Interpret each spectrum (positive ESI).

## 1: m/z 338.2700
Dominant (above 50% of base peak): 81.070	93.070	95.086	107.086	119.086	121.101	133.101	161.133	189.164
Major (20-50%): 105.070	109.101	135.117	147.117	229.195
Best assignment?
Likely formula C20H32O3 ([M+NH4]+, ion C20H36NO3+). It comes off at 5.2 min.
Annotated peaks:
- 229.195 C17H25+
- 189.164 C14H21+
- 161.133 C12H17+
- 147.117 C11H15+
- 135.117 C10H15+
- 133.101 C10H13+
- 119.086 C9H11+
- 109.101 C8H13+
- 107.086 C8H11+
- 105.070 C8H9+
- 95.086 C7H11+
- 93.070 C7H9+
- 81.070 C6H9+

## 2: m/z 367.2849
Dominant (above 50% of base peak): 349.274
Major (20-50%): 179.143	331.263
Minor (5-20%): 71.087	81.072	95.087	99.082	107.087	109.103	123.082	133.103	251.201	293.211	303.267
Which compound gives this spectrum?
Likely formula C22H38O4 ([M+H]+, ion C22H39O4+). It comes off at 5.2 min.
Annotated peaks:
- 349.274 C22H37O3+ (loss of H2O)
- 331.263 C22H35O2+ (loss of 2 H2O)
- 303.267 C21H35O+ (loss of CH2O2 + H2O)
- 293.211 C18H29O3+ (loss of C4H10O)
- 251.201 C16H27O2+
- 179.143 C12H19O+

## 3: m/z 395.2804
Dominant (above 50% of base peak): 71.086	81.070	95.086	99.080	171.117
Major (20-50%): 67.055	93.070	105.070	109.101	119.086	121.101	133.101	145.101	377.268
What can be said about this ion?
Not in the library, but it fragments like MG 18:3 offset by +42.0106 = +C2H2O. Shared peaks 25, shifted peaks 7. So [M+H]+ of C23H38O5. The link is tentative. It comes off at 5.2 min.
Annotated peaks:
- 145.101 C11H13+
- 133.101 C10H13+
- 119.086 C9H11+
- 109.101 C8H13+
- 105.070 C8H9+
- 99.080 C6H11O+
- 95.086 C7H11+
- 93.070 C7H9+
- 81.070 C6H9+
- 67.055 C5H7+

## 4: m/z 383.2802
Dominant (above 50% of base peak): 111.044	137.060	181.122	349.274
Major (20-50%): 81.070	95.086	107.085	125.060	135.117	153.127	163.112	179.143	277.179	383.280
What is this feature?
Likely formula C22H38O5 ([M+H]+, ion C22H39O5+). It comes off at 5.3 min.
Annotated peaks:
- 383.280 C22H39O5+ (precursor)
- 181.122 C11H17O2+
- 179.143 C12H19O+
- 163.112 C11H15O+
- 153.127 C10H17O+
- 137.060 C8H9O2+
- 135.117 C10H15+
- 125.060 C7H9O2+
- 111.044 C6H7O2+
- 107.085 C8H11+
- 95.086 C7H11+
- 81.070 C6H9+

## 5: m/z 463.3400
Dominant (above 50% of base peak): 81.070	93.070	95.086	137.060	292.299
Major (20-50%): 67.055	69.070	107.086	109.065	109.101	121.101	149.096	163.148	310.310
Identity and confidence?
Ion formula C28H47O5+; adduct and structure open. It comes off at 5.3 min.
Annotated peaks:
- 163.148 C12H19+
- 149.096 C10H13O+
- 137.060 C8H9O2+
- 109.101 C8H13+
- 109.065 C7H9O+
- 107.086 C8H11+
- 95.086 C7H11+
- 93.070 C7H9+
- 81.070 C6H9+
- 69.070 C5H9+
- 67.055 C5H7+

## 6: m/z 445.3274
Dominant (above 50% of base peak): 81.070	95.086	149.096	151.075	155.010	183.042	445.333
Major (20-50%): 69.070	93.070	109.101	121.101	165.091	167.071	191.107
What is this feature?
Ion formula C28H45O4+; adduct and structure open. It comes off at 5.3 min.
Annotated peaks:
- 445.333 C28H45O4+ (precursor)
- 191.107 C12H15O2+
- 167.071 C9H11O3+
- 165.091 C10H13O2+
- 151.075 C9H11O2+
- 149.096 C10H13O+
- 109.101 C8H13+
- 95.086 C7H11+
- 93.070 C7H9+
- 81.070 C6H9+
- 69.070 C5H9+

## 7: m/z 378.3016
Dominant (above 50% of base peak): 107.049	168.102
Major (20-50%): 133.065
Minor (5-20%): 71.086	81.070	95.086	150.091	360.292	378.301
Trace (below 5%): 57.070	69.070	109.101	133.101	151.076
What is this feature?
Ion formula C23H40NO3+; adduct and structure open. Likely class: Benzene and substituted derivatives. It comes off at 5.3 min.
Annotated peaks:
- 378.301 C23H40NO3+ (precursor)
- 360.292 C23H38NO2+ (loss of H2O)
- 168.102 C9H14NO2+
- 150.091 C9H12NO+
- 133.101 C10H13+
- 133.065 C9H9O+
- 109.101 C8H13+
- 107.049 C7H7O+
- 95.086 C7H11+
- 81.070 C6H9+
- 71.086 C5H11+
- 57.070 C4H9+

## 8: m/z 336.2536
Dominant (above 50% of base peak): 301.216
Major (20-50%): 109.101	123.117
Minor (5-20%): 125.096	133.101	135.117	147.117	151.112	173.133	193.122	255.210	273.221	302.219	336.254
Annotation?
Likely formula C20H30O3 ([M+NH4]+, ion C20H34NO3+). It comes off at 5.3 min.
Annotated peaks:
- 336.254 C20H34NO3+ (precursor)
- 301.216 C20H29O2+ (loss of H2O + NH3)
- 273.221 C19H29O+ (loss of CH5NO2)
- 255.210 C19H27+ (loss of CH7NO3)
- 193.122 C12H17O2+
- 173.133 C13H17+
- 151.112 C10H15O+
- 147.117 C11H15+
- 135.117 C10H15+
- 133.101 C10H13+
- 125.096 C8H13O+
- 123.117 C9H15+
- 109.101 C8H13+

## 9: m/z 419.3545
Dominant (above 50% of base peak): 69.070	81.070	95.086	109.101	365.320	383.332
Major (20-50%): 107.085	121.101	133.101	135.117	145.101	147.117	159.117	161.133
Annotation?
Ion formula C27H47O3+; adduct and structure open. Likely class: Steroids and steroid derivatives. It comes off at 5.3 min.
Annotated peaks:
- 383.332 C27H43O+ (loss of 2 H2O)
- 365.320 C27H41+ (loss of 3 H2O)
- 161.133 C12H17+
- 159.117 C12H15+
- 147.117 C11H15+
- 145.101 C11H13+
- 135.117 C10H15+
- 133.101 C10H13+
- 109.101 C8H13+
- 107.085 C8H11+
- 95.086 C7H11+
- 81.070 C6H9+
- 69.070 C5H9+

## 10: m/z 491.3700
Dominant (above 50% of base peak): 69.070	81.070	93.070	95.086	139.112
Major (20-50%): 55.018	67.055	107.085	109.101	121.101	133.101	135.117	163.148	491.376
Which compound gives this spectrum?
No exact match. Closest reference: Panaxatriol, CC1(C)CCCC(C)(C2CCC3(C)C2C(O)CC2C4(C)CCC(O)C(C)(C)C4C(O)CC23C)O1 ([M+H-H2O]+ 459.3833), shifted by +31.9898 (+O2). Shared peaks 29, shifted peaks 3. Ion formula C30H51O5+. The formula is firmer than the structure. It comes off at 5.3 min.
Annotated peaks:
- 491.376 C30H51O5+ (precursor)
- 163.148 C12H19+
- 135.117 C10H15+
- 133.101 C10H13+
- 109.101 C8H13+
- 107.085 C8H11+
- 95.086 C7H11+
- 93.070 C7H9+
- 81.070 C6H9+
- 69.070 C5H9+
- 67.055 C5H7+

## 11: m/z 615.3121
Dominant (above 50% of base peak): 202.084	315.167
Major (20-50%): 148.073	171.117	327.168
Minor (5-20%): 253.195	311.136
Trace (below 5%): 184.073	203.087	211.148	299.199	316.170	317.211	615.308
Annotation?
Likely formula C33H44N4O6 ([M+Na]+, ion C33H44N4NaO6+). Likely class: Tetrapyrroles and derivatives. It comes off at 5.3 min.
Annotated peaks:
- 615.308 C33H44N4NaO6+ (precursor)
- 211.148 C16H19+
- 171.117 C13H15+
- 148.073 C7H11NNaO+
Ranked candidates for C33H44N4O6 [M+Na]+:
- C=CC1=C(C)C(Cc2[nH]c(CC3=C(CCC(=O)O)C(C)C(=CC4NC(=O)C(C)C4CC)N3)c(CCC(=O)O)c2C)NC1=O (0.14)
- not listed (0.86)

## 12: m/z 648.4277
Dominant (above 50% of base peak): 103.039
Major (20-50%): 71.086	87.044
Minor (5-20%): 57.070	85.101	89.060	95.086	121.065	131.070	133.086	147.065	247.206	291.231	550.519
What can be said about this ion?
Ion formula C33H62NO11+; adduct and structure open. It comes off at 5.4 min.
Annotated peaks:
- 291.231 C19H31O2+
- 247.206 C17H27O+
- 147.065 C6H11O4+
- 133.086 C6H13O3+
- 131.070 C6H11O3+
- 121.065 C8H9O+
- 103.039 C4H7O3+
- 95.086 C7H11+
- 89.060 C4H9O2+
- 87.044 C4H7O2+
- 85.101 C6H13+
- 71.086 C5H11+
- 57.070 C4H9+

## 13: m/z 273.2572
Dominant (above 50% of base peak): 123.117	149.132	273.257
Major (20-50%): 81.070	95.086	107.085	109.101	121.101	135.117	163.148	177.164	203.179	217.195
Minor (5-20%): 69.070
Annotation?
Ion formula C20H33+; adduct and structure open. It comes off at 5.4 min.
Annotated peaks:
- 273.257 C20H33+ (precursor)
- 217.195 C16H25+ (loss of C4H8)
- 203.179 C15H23+ (loss of C5H10)
- 177.164 C13H21+ (loss of C7H12)
- 163.148 C12H19+
- 149.132 C11H17+
- 135.117 C10H15+
- 123.117 C9H15+
- 109.101 C8H13+
- 107.085 C8H11+
- 95.086 C7H11+
- 81.070 C6H9+
- 69.070 C5H9+

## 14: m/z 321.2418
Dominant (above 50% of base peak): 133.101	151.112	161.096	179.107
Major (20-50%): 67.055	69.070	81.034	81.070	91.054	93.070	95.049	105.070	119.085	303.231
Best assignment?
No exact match. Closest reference: FA 18:3;O ([M+H]+ 295.2268), shifted by +26.0157 (+C2H2). 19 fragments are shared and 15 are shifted. Likely C20H32O3, observed as [M+H]+. The link is tentative. It comes off at 5.4 min.
Annotated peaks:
- 303.231 C20H31O2+ (loss of H2O)
- 161.096 C11H13O+
- 151.112 C10H15O+
- 133.101 C10H13+
- 119.085 C9H11+
- 105.070 C8H9+
- 95.049 C6H7O+
- 93.070 C7H9+
- 91.054 C7H7+
- 81.070 C6H9+
- 81.034 C5H5O+
- 69.070 C5H9+
- 67.055 C5H7+

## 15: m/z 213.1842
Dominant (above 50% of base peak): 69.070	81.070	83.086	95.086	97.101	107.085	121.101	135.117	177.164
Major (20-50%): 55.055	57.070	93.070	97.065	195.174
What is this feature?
Ion formula C13H25O2+; adduct and structure open. It comes off at 5.4 min.
Annotated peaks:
- 195.174 C13H23O+ (loss of H2O)
- 177.164 C13H21+ (loss of 2 H2O)
- 135.117 C10H15+ (loss of C3H10O2)
- 107.085 C8H11+
- 97.101 C7H13+
- 97.065 C6H9O+
- 95.086 C7H11+
- 93.070 C7H9+
- 83.086 C6H11+
- 81.070 C6H9+
- 69.070 C5H9+
- 57.070 C4H9+
- 55.055 C4H7+
Ranked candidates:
- 13-Hydroxytridecanoic acid, O=C(O)CCCCCCCCCCCCO as [M+H-H2O]+ (0.04)
- delta-Tridecalactone, CCCCCCCCC1CCCC(=O)O1 as [M+H]+ (0.04)
- 8-hydroxytridecanoic acid, CCCCCC(O)CCCCCCC(=O)O as [M+H-H2O]+ (0.03)
- not listed (0.89)

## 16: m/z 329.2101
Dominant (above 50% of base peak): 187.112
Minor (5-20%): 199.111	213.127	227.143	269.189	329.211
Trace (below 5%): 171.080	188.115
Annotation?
Likely formula C21H28O3 ([M+H]+, ion C21H29O3+). Likely class: Prenol lipids. It comes off at 5.4 min.
Annotated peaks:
- 329.211 C21H29O3+ (precursor)
- 269.189 C19H25O+ (loss of C2H4O2)
- 227.143 C16H19O+
- 213.127 C15H17O+
- 199.111 C14H15O+
- 187.112 C13H15O+
- 171.080 C12H11O+
Ranked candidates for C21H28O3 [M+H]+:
- methyl 7-oxodehydroabietate, COC(=O)C1(C)CCCC2(C)c3ccc(C(C)C)cc3C(=O)CC12 (0.49)
- COC(=O)C1(C)CCCC2(C)c3cc(O)c(C(C)C)cc3C=CC12 (0.14)
- C=C(C)c1cc(O)cc2c1CCC1C(C)(C(=O)OC)CCCC21C (0.06)
- not listed (0.31)

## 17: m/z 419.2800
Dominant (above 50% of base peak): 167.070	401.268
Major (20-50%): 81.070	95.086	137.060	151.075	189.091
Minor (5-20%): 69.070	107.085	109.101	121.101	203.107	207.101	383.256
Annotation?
Ion formula C25H39O5+; adduct and structure open. It comes off at 5.5 min.
Annotated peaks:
- 401.268 C25H37O4+ (loss of H2O)
- 383.256 C25H35O3+ (loss of 2 H2O)
- 207.101 C12H15O3+
- 203.107 C13H15O2+
- 189.091 C12H13O2+
- 167.070 C9H11O3+
- 151.075 C9H11O2+
- 137.060 C8H9O2+
- 109.101 C8H13+
- 107.085 C8H11+
- 95.086 C7H11+
- 81.070 C6H9+
- 69.070 C5H9+

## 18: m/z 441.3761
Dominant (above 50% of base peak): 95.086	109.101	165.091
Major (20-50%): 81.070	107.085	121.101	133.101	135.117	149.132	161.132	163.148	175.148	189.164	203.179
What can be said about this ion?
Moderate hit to Soyaspongenol C, CC1(C)C=CC2(C)CCC3(C)C(=CCC4C5(C)CCC(O)C(C)(CO)C5CCC43C)C2C1; C30H48O2 as [M+H]+. The formula is firmer than the structure. The spectrum does not separate it from 22-Hydoxy-2-hopen-1-one (CC(C)(O)C1CCC2(C)C1CCC1(C)C2CCC2C3(C)C(=O)C=CC(C)(C)C3CCC21C). It comes off at 5.5 min.
Annotated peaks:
- 203.179 C15H23+
- 189.164 C14H21+
- 175.148 C13H19+
- 163.148 C12H19+
- 161.132 C12H17+
- 149.132 C11H17+
- 135.117 C10H15+
- 133.101 C10H13+
- 109.101 C8H13+
- 107.085 C8H11+
- 95.086 C7H11+
- 81.070 C6H9+

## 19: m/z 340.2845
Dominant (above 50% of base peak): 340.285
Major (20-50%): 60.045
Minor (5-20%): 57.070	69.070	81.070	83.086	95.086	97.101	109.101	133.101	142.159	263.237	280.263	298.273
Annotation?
Likely formula C20H37NO3 ([M+H]+, ion C20H38NO3+). Likely class: Fatty Acyls. It comes off at 5.5 min.
Annotated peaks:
- 340.285 C20H38NO3+ (precursor)
- 298.273 C18H36NO2+ (loss of C2H2O)
- 280.263 C18H34NO+ (loss of C2H4O2)
- 263.237 C18H31O+ (loss of C2H7NO2)
- 142.159 C9H20N+
- 133.101 C10H13+
- 109.101 C8H13+
- 97.101 C7H13+
- 95.086 C7H11+
- 83.086 C6H11+
- 81.070 C6H9+
- 69.070 C5H9+
- 60.045 C2H6NO+
- 57.070 C4H9+

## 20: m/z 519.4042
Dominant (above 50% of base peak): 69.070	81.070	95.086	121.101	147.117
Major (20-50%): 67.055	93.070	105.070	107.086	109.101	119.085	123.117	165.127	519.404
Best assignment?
Tentative composition C32H55O5+. It comes off at 5.5 min.
Annotated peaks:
- 519.404 C32H55O5+ (precursor)
- 165.127 C11H17O+
- 147.117 C11H15+
- 123.117 C9H15+
- 119.085 C9H11+
- 109.101 C8H13+
- 107.086 C8H11+
- 105.070 C8H9+
- 95.086 C7H11+
- 93.070 C7H9+
- 81.070 C6H9+
- 69.070 C5H9+
- 67.055 C5H7+

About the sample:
Sample origin: Homo sapiens
Instrument: Q Exactive
Preparation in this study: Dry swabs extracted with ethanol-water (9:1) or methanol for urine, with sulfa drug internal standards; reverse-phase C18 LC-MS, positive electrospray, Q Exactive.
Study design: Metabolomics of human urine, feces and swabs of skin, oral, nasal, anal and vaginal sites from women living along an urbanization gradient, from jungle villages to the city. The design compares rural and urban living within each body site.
Clinical group: healthy
Material: feces
Extract: ethanol-water (9:1)
Method: C18 positive ESI, Q Exactive
Project: Amerindians UrbanizationGradient
Repository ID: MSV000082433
